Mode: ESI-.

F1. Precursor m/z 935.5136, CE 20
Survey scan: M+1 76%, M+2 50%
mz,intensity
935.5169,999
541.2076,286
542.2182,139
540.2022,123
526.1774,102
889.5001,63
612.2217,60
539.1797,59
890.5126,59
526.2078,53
No annotation. It comes off at 4.9 min.

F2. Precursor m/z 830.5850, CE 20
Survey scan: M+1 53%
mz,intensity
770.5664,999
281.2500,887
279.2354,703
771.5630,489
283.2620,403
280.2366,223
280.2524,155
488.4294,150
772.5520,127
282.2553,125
Fragments are those of a phosphatidylcholine. Mass fits PC 36:2, C44H84NO8P, as [M+HCOO]-. Sum composition; the individual chains are not resolved. It comes off at 4.6 min.

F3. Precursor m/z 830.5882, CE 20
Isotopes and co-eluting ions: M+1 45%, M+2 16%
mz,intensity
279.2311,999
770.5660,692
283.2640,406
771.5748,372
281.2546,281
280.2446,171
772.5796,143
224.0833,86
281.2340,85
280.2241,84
Fragments: 770.5660 C43H81NO8P-, 283.2640 C18H35O2-, 279.2311 C18H31O2-. Level 3: PC 18:0_18:2 | C44H84NO8P | [M+HCOO]-. It comes off at 4.6 min.

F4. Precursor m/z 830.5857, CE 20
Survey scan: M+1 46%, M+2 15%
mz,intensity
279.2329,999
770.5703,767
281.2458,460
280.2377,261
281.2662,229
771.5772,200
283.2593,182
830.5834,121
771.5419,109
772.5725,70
Fragments: 770.5703 C43H81NO8P-, 281.2458 C18H33O2-, 279.2329 C18H31O2-. phosphatidylcholine; PC 18:1_18:1; C44H84NO8P; [M+HCOO]-. It comes off at 4.6 min.

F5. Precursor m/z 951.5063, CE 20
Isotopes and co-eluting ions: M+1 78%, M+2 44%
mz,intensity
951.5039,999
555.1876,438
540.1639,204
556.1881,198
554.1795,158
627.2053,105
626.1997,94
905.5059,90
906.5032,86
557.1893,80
Not annotated. It comes off at 4.4 min.

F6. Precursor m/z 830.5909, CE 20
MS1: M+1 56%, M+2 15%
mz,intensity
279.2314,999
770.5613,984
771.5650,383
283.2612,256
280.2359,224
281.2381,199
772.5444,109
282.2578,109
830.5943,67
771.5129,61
Fragment formulas: 283.2612 C18H35O2-, 279.2314 C18H31O2-. PC 18:0_18:2, C44H84NO8P, [M+HCOO]-; phosphatidylcholine by its class-specific fragments. Chain lengths come from the fragments; sn-positions and double-bond positions are open. It comes off at 4.7 min.

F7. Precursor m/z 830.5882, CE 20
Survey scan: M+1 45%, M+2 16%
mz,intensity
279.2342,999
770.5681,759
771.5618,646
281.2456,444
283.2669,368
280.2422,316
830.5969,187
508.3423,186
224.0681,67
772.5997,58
Fragment formulas: 770.5681 C43H81NO8P-, 508.3423 C25H51NO7P-, 281.2456 C18H33O2-, 279.2342 C18H31O2-, 224.0681 C7H15NO5P-. [M+HCOO]- of PC 36:2, C44H84NO8P (rule-based lipid annotation). It comes off at 4.6 min.

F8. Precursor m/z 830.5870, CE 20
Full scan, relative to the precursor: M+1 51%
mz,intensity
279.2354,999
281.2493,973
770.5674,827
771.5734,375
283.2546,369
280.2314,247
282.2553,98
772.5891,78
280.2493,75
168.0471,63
Head-group and chain ions give phosphatidylcholine: PC 18:1_18:1, C44H84NO8P, [M+HCOO]-. Chain lengths come from the fragments; sn-positions and double-bond positions are open. It comes off at 4.6 min.

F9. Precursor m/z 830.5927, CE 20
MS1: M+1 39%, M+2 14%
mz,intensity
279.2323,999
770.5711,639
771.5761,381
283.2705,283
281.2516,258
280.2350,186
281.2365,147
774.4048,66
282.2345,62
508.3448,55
C45H85NO10P-; most likely C44H84NO8P as [M+HCOO]-. No structure assigned. Likely class: Glycerophospholipids. Confidence 0.97. It comes off at 4.7 min.

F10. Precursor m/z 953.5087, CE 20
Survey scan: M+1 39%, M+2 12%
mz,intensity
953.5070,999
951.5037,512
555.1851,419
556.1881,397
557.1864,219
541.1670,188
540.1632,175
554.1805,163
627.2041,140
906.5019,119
Not annotated. It comes off at 4.5 min.

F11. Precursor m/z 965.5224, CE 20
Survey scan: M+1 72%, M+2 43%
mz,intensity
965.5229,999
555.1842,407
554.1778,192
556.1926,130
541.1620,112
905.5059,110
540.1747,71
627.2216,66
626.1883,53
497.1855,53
Unassigned. It comes off at 4.5 min.

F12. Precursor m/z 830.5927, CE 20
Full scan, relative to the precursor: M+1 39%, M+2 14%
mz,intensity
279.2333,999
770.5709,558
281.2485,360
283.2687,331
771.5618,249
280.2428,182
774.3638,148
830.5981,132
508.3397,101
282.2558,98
Main product ions: 281.2485 C18H33O2-, 279.2333 C18H31O2-. Lipid: PC 18:1_18:1 (C44H84NO8P, [M+HCOO]-). Double-bond positions are not determined. It comes off at 4.7 min.

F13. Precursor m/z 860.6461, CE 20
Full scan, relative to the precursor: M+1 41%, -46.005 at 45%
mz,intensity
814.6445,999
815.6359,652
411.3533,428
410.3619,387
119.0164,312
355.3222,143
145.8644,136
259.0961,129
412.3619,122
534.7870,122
Fragments: 814.6445 C46H88NO10-, 410.3619 C25H48NO3-. Composition C47H90NO12-; not identified further. Likely class: Sphingolipids. Confidence 1.00. It comes off at 4.8 min.

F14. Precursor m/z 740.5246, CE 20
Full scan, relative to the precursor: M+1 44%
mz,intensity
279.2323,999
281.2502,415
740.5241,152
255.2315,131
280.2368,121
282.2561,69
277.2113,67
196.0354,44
Fragment formulas: 281.2502 C18H33O2-, 279.2323 C18H31O2-, 255.2315 C16H31O2-. PE 18:1_18:2, C41H76NO8P, [M-H]-; phosphatidylethanolamine by its class-specific fragments. Chain lengths come from the fragments; sn-positions and double-bond positions are open. It comes off at 4.3 min.

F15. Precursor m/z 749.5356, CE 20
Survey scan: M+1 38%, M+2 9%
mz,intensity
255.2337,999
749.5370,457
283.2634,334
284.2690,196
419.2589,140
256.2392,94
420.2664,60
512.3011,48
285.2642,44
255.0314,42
C40H78O10P-; most likely C40H79O10P as [M-H]-. No structure assigned. Likely class: Glycerophospholipids. Confidence 0.97. It comes off at 4.3 min.

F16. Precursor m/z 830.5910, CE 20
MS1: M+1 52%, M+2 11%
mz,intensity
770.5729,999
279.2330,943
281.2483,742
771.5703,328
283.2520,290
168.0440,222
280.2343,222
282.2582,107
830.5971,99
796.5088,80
Fragments: 281.2483 C18H33O2-, 279.2330 C18H31O2-. Fragments are those of a phosphatidylcholine. Mass fits PC 18:1_18:1, C44H84NO8P, as [M+HCOO]-. It comes off at 4.6 min.

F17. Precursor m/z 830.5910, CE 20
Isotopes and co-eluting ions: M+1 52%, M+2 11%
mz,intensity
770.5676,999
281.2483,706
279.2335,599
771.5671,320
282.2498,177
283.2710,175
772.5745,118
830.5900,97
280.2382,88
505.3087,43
Main product ions: 770.5676 C43H81NO8P-, 281.2483 C18H33O2-. [M+HCOO]- of PC 18:1_18:1, C44H84NO8P (rule-based lipid annotation). It comes off at 4.6 min.

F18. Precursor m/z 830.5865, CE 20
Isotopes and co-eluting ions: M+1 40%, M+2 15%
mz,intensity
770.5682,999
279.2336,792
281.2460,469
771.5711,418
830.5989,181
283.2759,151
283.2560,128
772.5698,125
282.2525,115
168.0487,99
Main product ions: 770.5682 C43H81NO8P-, 279.2336 C18H31O2-. Level 3: PC 18:1_18:1 | C44H84NO8P | [M+HCOO]-. Chain lengths come from the fragments; sn-positions and double-bond positions are open. It comes off at 4.6 min.

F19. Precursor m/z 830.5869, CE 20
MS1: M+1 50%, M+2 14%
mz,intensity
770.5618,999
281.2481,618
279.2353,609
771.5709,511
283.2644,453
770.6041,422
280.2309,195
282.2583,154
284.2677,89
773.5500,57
Fragments: 283.2644 C18H35O2-, 281.2481 C18H33O2-. PC 36:2, C44H84NO8P, [M+HCOO]-; phosphatidylcholine by its class-specific fragments. Only the total of carbons and double bonds is known. It comes off at 4.6 min.

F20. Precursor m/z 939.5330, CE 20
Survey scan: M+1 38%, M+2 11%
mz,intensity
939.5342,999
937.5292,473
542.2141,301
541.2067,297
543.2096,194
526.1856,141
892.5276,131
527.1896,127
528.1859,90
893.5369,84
Unknown. It comes off at 5.2 min.

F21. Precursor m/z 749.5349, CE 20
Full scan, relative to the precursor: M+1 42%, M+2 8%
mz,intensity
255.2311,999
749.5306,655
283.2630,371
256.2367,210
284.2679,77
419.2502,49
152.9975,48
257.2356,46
Fragments: 283.2630 C18H35O2-, 255.2311 C16H31O2-. C40H78O10P-; most likely C40H79O10P as [M-H]-. No structure assigned. Likely class: Glycerophospholipids. Confidence 1.00. It comes off at 4.3 min.

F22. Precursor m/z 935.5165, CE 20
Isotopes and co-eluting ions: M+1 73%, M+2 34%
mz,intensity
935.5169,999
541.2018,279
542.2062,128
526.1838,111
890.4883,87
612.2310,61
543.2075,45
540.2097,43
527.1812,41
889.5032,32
Not annotated. It comes off at 4.9 min.

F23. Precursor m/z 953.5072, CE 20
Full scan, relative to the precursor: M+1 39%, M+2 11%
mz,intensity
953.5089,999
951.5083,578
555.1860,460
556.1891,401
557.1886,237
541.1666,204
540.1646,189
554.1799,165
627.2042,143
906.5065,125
Not annotated. It comes off at 4.5 min.

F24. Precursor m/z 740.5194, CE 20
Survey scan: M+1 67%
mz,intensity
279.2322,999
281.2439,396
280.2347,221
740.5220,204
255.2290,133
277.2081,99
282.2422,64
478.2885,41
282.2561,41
Fragments: 282.2422 C17H32NO2-, 279.2322 C18H31O2-. C41H75NO8P-; most likely C41H76NO8P as [M-H]-. No structure assigned. Likely class: Glycerophospholipids. Confidence 0.96. It comes off at 4.3 min.

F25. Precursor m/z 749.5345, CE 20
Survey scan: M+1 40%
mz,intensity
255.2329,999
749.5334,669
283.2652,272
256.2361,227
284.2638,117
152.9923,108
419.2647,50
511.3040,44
Fragment formulas: 283.2652 C18H35O2-, 255.2329 C16H31O2-. C40H78O10P-; most likely C40H79O10P as [M-H]-. No structure assigned. Likely class: Glycerophospholipids. Confidence 0.99. It comes off at 4.3 min.

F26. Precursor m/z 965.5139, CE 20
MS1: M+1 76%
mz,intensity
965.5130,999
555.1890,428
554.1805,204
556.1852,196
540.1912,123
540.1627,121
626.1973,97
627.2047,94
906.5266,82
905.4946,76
No confident match or formula. It comes off at 4.5 min.

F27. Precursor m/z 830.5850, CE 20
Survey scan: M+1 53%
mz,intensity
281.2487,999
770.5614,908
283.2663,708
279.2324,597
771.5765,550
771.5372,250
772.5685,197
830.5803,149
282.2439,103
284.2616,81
Fragment formulas: 281.2487 C18H33O2-, 279.2324 C18H31O2-. Lipid: PC 36:2 (C44H84NO8P, [M+HCOO]-). Sum composition; the individual chains are not resolved. It comes off at 4.6 min.

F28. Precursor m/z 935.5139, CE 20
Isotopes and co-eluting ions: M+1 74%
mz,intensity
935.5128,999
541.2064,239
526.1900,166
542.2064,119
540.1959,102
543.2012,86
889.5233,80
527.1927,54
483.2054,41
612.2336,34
No annotation. It comes off at 4.9 min.

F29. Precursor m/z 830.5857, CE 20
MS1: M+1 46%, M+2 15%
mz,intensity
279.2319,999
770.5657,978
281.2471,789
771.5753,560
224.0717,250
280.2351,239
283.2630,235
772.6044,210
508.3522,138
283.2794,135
Main product ions: 770.5657 C43H81NO8P-, 283.2630 C18H35O2-, 281.2471 C18H33O2-, 279.2319 C18H31O2-, 224.0717 C14H10NO2-. [M+HCOO]- of PC 18:1_18:1, C44H84NO8P (rule-based lipid annotation). Chain lengths come from the fragments; sn-positions and double-bond positions are open. It comes off at 4.6 min.

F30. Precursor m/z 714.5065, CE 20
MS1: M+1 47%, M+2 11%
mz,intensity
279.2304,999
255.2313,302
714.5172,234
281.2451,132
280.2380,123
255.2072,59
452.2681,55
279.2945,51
Main product ions: 279.2304 C18H31O2-, 255.2313 C16H31O2-. C39H73NO8P-; most likely C39H74NO8P as [M-H]-. No structure assigned. Likely class: Glycerophospholipids. Confidence 0.99. It comes off at 4.3 min.

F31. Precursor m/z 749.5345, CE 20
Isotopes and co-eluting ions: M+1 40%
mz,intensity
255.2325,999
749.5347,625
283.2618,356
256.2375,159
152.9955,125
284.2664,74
Fragment formulas: 283.2618 C18H35O2-, 255.2325 C16H31O2-. Level 3: PG 16:0_18:0 | C40H79O10P | [M-H]-. The spectrum gives chain length, not branching or attachment site. It comes off at 4.3 min.

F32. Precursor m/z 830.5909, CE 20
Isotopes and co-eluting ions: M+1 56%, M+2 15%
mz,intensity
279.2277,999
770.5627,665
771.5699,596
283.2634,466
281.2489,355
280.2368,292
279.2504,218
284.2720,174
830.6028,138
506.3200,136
phosphatidylcholine; PC 18:1_18:1; C44H84NO8P; [M+HCOO]-. It comes off at 4.7 min.

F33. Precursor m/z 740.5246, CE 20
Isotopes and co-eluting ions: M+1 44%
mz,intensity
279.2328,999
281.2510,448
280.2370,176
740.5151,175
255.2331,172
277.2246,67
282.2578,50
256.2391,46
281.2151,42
Assigned ions: 279.2328 C18H31O2-, 255.2331 C16H31O2-. C41H75NO8P-; most likely C41H76NO8P as [M-H]-. No structure assigned. Likely class: Glycerophospholipids. Confidence 0.96. It comes off at 4.3 min.

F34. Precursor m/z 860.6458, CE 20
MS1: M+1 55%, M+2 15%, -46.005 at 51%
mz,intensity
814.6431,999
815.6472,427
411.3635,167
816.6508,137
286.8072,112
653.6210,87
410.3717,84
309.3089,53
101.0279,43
Fragments: 814.6431 C46H88NO10-, 653.6210 C45H81O2-, 411.3635 C29H47O-. Composition C47H90NO12-; not identified further. Likely class: Sphingolipids. Confidence 1.00. It comes off at 4.8 min.

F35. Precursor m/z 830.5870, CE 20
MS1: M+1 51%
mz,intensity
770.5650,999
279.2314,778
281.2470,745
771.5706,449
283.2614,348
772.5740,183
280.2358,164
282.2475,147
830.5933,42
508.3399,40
Fragments: 770.5650 C43H81NO8P-, 281.2470 C18H33O2-, 279.2314 C18H31O2-. Lipid: PC 36:2 (C44H84NO8P, [M+HCOO]-). It comes off at 4.6 min.

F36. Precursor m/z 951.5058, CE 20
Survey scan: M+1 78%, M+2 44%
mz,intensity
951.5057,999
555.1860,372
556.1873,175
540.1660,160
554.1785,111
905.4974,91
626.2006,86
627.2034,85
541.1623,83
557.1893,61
Not annotated. It comes off at 4.5 min.

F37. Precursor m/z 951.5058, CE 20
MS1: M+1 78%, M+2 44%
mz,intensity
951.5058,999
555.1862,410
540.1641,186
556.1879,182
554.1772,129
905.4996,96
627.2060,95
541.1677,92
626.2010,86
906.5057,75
Unassigned. It comes off at 4.5 min.

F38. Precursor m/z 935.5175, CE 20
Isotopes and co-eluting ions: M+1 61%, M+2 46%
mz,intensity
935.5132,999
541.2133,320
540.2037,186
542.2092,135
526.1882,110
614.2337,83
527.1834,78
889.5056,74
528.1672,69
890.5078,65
Unassigned. It comes off at 5.0 min.

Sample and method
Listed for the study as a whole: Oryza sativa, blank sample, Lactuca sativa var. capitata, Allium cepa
Instrument: Waters Xevo G2 Q-Tof
Sample metadata: organism: Arctium lappa; tissue: leaf, stem; cultivar: Yanagawarisou; growth med: soil (promix and vermiculite)
Dataset: Food lipidomics for 155 agricultural plant products
